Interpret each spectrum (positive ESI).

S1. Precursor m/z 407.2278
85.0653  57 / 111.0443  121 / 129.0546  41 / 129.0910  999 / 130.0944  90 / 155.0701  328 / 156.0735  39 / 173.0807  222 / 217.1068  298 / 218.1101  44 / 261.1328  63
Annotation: Ion C19H35O9+, likely [M+H]+ of C19H34O9; structure open. Likely class: Fatty Acyls. Estimated probability 0.94. Retention time: 4.3 min.
Peak assignments: 261.1328 = C12H21O6+; 217.1068 = C10H17O5+; 129.0910 = C7H13O2+; 129.0546 = C6H9O3+; 111.0443 = C6H7O2+; 85.0653 = C5H9O+

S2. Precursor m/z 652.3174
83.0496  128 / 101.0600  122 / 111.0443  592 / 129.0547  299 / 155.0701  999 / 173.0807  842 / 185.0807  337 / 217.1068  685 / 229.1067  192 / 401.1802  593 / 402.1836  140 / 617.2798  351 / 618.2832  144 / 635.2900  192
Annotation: Ion C29H50NO15+, likely [M+NH4]+ of C29H46O15; structure open. Estimated probability 0.94. Retention time: 4.4 min.
Peak assignments: 635.2900 = C29H47O15+ (loss of NH3); 617.2798 = C29H45O14+ (loss of H2O + NH3); 401.1802 = C19H29O9+; 229.1067 = C11H17O5+; 217.1068 = C10H17O5+; 185.0807 = C9H13O4+; 129.0547 = C6H9O3+; 111.0443 = C6H7O2+; 101.0600 = C5H9O2+; 83.0496 = C5H7O+

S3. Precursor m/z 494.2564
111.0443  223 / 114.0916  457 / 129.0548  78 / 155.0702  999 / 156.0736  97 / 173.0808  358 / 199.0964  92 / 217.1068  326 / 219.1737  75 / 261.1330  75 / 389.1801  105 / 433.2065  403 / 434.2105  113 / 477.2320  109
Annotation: Ion formula C22H40NO11+; adduct and structure open. Estimated probability 0.99. Retention time: 4.4 min.
Peak assignments: 433.2065 = C20H33O10+ (loss of C2H7NO); 389.1801 = C18H29O9+; 261.1330 = C12H21O6+; 217.1068 = C10H17O5+; 199.0964 = C10H15O4+; 129.0548 = C6H9O3+; 111.0443 = C6H7O2+

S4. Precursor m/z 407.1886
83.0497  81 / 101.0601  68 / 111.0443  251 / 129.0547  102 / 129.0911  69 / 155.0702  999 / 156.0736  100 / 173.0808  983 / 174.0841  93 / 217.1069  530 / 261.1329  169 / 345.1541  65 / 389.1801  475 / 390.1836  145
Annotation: Ion C18H31O10+, likely [M+H]+ of C18H30O10; structure open. Likely class: Carboxylic acids and derivatives. Estimated probability 0.99. Retention time: 4.5 min.
Peak assignments: 389.1801 = C18H29O9+ (loss of H2O); 345.1541 = C16H25O8+ (loss of C2H6O2); 261.1329 = C12H21O6+; 217.1069 = C10H17O5+; 129.0911 = C7H13O2+; 129.0547 = C6H9O3+; 111.0443 = C6H7O2+; 101.0601 = C5H9O2+; 83.0497 = C5H7O+

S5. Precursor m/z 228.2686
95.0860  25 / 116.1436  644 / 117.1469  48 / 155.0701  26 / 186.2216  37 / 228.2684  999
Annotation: Ion formula C15H34N+; adduct and structure open. Likely class: Organonitrogen compounds. Estimated probability 0.98. Retention time: 4.5 min.
Peak assignments: 228.2684 = precursor; 186.2216 = C12H28N+ (loss of C3H6); 116.1436 = C7H18N+

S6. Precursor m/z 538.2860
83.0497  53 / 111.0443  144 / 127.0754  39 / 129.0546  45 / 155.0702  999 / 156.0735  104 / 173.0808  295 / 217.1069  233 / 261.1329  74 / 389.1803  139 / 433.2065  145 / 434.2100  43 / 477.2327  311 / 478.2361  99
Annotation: Ion C24H44NO12+, likely [M+NH4]+ of C24H40O12; structure open. Likely class: Carboxylic acids and derivatives. Estimated probability 0.90. Retention time: 4.6 min.
Peak assignments: 477.2327 = C22H37O11+ (loss of C2H7NO); 433.2065 = C20H33O10+; 389.1803 = C18H29O9+; 261.1329 = C12H21O6+; 217.1069 = C10H17O5+; 129.0546 = C6H9O3+; 111.0443 = C6H7O2+; 83.0497 = C5H7O+

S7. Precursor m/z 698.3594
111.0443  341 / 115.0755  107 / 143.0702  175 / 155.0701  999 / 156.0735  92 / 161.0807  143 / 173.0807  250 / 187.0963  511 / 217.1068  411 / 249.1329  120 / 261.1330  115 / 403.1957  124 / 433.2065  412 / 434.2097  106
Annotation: Ion C31H56NO16+, likely [M+NH4]+ of C31H52O16; structure open. Estimated probability 0.92. Retention time: 4.7 min.
Peak assignments: 433.2065 = C20H33O10+; 403.1957 = C19H31O9+; 261.1330 = C12H21O6+; 249.1329 = C11H21O6+; 217.1068 = C10H17O5+; 187.0963 = C9H15O4+; 161.0807 = C7H13O4+; 143.0702 = C7H11O3+; 115.0755 = C6H11O2+; 111.0443 = C6H7O2+

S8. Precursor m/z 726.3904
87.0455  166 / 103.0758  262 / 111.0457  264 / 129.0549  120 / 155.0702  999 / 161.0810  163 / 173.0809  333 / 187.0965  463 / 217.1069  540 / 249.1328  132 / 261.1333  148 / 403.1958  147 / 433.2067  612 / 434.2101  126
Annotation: Formula C39H48FN9O4 ([M+H]+), rings plus double bonds: 20. No structure assigned. Retention time: 4.7 min.
Peak assignments: 261.1333 = C11H15N7O+•; 249.1328 = C10H15N7O+•; 161.0810 = C7H13O4+; 129.0549 = C6H9O3+; 111.0457 = C3H8FO3+; 103.0758 = C5H11O2+

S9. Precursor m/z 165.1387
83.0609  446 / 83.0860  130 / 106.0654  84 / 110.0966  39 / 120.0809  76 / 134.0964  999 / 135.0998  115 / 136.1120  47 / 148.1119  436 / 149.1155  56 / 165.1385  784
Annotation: Ion C10H17N2+, likely [M+H]+ of C10H16N2; structure open. Estimated probability 0.98. Retention time: 4.7 min.
Peak assignments: 165.1385 = precursor; 148.1119 = C10H14N+ (loss of NH3); 136.1120 = C9H14N+ (loss of CH3N); 134.0964 = C9H12N+ (loss of CH5N); 120.0809 = C8H10N+ (loss of C2H7N); 106.0654 = C7H8N+ (loss of C3H9N); 83.0860 = C6H11+ (loss of C4H6N2); 83.0609 = C4H7N2+ (loss of C6H10)
Possible structures for C10H16N2 [M+H]+ (probability): 6% CNC=C(C#N)C1CCCCC1 (in silico); 4% 3-cyclohexyl-2-(methylamino)prop-2-enenitrile, CNC(C#N)=CC1CCCCC1; 90% other

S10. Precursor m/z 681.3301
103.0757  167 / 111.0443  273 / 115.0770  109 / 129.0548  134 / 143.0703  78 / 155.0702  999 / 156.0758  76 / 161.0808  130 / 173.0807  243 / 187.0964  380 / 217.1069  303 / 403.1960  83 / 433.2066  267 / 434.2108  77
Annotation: Ion C31H53O16+, likely [M+H]+ of C31H52O16; structure open. Likely class: Carboxylic acids and derivatives. Estimated probability 0.91. Retention time: 4.8 min.
Peak assignments: 433.2066 = C20H33O10+; 403.1960 = C19H31O9+; 217.1069 = C10H17O5+; 187.0964 = C9H15O4+; 161.0808 = C7H13O4+; 143.0703 = C7H11O3+; 129.0548 = C6H9O3+; 111.0443 = C6H7O2+; 103.0757 = C5H11O2+

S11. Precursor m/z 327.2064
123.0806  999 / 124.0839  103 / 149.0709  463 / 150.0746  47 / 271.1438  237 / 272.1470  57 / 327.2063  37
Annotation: Ion C20H27N2O2+, likely [M+H]+ of C20H26N2O2; structure open. Likely class: Benzene and substituted derivatives. Estimated probability 0.97. Retention time: 4.9 min.
Peak assignments: 327.2063 = precursor; 271.1438 = C16H19N2O2+ (loss of C4H8); 149.0709 = C8H9N2O+; 123.0806 = C8H11O+

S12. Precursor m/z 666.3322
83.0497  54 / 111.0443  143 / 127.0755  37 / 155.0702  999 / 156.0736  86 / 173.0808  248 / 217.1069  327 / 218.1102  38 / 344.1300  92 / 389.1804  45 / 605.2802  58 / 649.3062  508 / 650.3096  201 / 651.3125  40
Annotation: Ion C30H52NO15+, likely [M+NH4]+ of C30H48O15; structure open. Likely class: Carboxylic acids and derivatives. Estimated probability 0.96. Retention time: 5.0 min.
Peak assignments: 649.3062 = C30H49O15+ (loss of NH3); 605.2802 = C28H45O14+ (loss of C2H7NO); 389.1804 = C18H29O9+; 344.1300 = C22H18NO3+; 217.1069 = C10H17O5+; 111.0443 = C6H7O2+; 83.0497 = C5H7O+
Possible structures for C30H48O15 [M+NH4]+ (probability): 21% O=C1CCCCC(=O)OCCOCCOC(=O)CCCCC(=O)OCCOCCOC(=O)CCCCC(=O)OCCOCCO1 (in silico); 79% other

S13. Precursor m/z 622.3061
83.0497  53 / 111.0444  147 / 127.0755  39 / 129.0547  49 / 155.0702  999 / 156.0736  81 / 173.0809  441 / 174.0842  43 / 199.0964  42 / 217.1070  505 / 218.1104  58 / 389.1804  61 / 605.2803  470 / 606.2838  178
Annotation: Ion C28H48NO14+, likely [M+NH4]+ of C28H44O14; structure open. Likely class: Carboxylic acids and derivatives. Estimated probability 0.98. Retention time: 5.0 min.
Peak assignments: 605.2803 = C28H45O14+ (loss of NH3); 389.1804 = C18H29O9+; 217.1070 = C10H17O5+; 199.0964 = C10H15O4+; 129.0547 = C6H9O3+; 111.0444 = C6H7O2+; 83.0497 = C5H7O+

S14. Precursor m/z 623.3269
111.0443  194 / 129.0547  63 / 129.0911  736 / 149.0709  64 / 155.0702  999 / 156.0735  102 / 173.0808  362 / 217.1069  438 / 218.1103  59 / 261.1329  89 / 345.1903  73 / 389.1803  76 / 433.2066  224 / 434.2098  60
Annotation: Ion formula C29H51O14+; adduct and structure open. Another ion of the same compound would help confirm this. Estimated probability 0.92. Retention time: 5.1 min.
Peak assignments: 433.2066 = C20H33O10+; 389.1803 = C18H29O9+; 345.1903 = C17H29O7+; 261.1329 = C12H21O6+; 217.1069 = C10H17O5+; 129.0911 = C7H13O2+; 129.0547 = C6H9O3+; 111.0443 = C6H7O2+

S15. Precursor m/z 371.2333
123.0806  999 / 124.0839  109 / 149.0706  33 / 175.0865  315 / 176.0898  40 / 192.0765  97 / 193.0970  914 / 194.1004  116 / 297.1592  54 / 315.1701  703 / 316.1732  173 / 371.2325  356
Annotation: Ion C22H31N2O3+, likely [M+H]+ of C22H30N2O3; structure open. Estimated probability 0.90. Retention time: 5.1 min.
Peak assignments: 371.2325 = precursor; 315.1701 = C18H23N2O3+ (loss of C4H8); 297.1592 = C18H21N2O2+ (loss of C4H10O); 193.0970 = C10H13N2O2+; 175.0865 = C10H11N2O+; 123.0806 = C8H11O+

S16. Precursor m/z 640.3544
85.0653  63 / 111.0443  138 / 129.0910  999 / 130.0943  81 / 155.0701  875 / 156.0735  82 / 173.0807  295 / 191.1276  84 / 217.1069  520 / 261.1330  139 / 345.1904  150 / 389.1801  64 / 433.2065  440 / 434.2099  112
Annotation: Ion C29H54NO14+, likely [M+NH4]+ of C29H50O14; structure open. Estimated probability 0.90. Retention time: 5.1 min.
Peak assignments: 433.2065 = C20H33O10+; 389.1801 = C18H29O9+; 345.1904 = C17H29O7+; 261.1330 = C12H21O6+; 217.1069 = C10H17O5+; 191.1276 = C9H19O4+; 129.0910 = C7H13O2+; 111.0443 = C6H7O2+; 85.0653 = C5H9O+

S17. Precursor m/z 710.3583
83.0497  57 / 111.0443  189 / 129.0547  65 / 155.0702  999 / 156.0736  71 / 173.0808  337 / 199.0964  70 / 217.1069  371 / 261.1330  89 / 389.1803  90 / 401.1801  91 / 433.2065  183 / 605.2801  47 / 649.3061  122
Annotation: Ion C32H56NO16+, likely [M+NH4]+ of C32H52O16; structure open. Likely class: Carboxylic acids and derivatives. Estimated probability 0.95. Retention time: 5.1 min.
Peak assignments: 649.3061 = C30H49O15+ (loss of C2H7NO); 605.2801 = C28H45O14+; 433.2065 = C20H33O10+; 401.1801 = C19H29O9+; 389.1803 = C18H29O9+; 261.1330 = C12H21O6+; 217.1069 = C10H17O5+; 199.0964 = C10H15O4+; 129.0547 = C6H9O3+; 111.0443 = C6H7O2+; 83.0497 = C5H7O+

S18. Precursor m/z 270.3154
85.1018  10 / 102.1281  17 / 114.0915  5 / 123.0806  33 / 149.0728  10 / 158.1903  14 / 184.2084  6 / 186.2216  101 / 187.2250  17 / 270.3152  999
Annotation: Ion formula C18H40N+; adduct and structure open. Likely class: Organonitrogen compounds. Estimated probability 1.00. Retention time: 5.2 min.
Peak assignments: 270.3152 = precursor; 186.2216 = C12H28N+ (loss of C6H12); 158.1903 = C10H24N+; 102.1281 = C6H16N+; 85.1018 = C6H13+

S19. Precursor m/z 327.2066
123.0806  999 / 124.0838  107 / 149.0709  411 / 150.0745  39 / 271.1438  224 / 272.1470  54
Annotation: Ion C20H27N2O2+, likely [M+H]+ of C20H26N2O2; structure open. Likely class: Benzene and substituted derivatives. Estimated probability 0.97. Retention time: 5.3 min.
Peak assignments: 271.1438 = C16H19N2O2+ (loss of C4H8); 149.0709 = C8H9N2O+; 123.0806 = C8H11O+

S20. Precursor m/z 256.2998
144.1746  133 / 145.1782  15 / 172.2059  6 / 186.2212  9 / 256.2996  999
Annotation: Ion formula C17H38N+; adduct and structure open. Likely class: Organonitrogen compounds. Estimated probability 1.00. Retention time: 5.3 min.
Peak assignments: 256.2996 = precursor; 186.2212 = C12H28N+ (loss of C5H10); 172.2059 = C11H26N+ (loss of C6H12); 144.1746 = C9H22N+

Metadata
Organism: Homo sapiens
Instrument: Q Exactive
Study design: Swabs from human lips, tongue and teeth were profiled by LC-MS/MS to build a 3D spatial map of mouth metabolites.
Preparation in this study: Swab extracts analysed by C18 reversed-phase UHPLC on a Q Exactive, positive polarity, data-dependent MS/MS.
Method: C18 RP-UHPLC, Q Exactive, positive mode
Material: mouth swab
Dataset: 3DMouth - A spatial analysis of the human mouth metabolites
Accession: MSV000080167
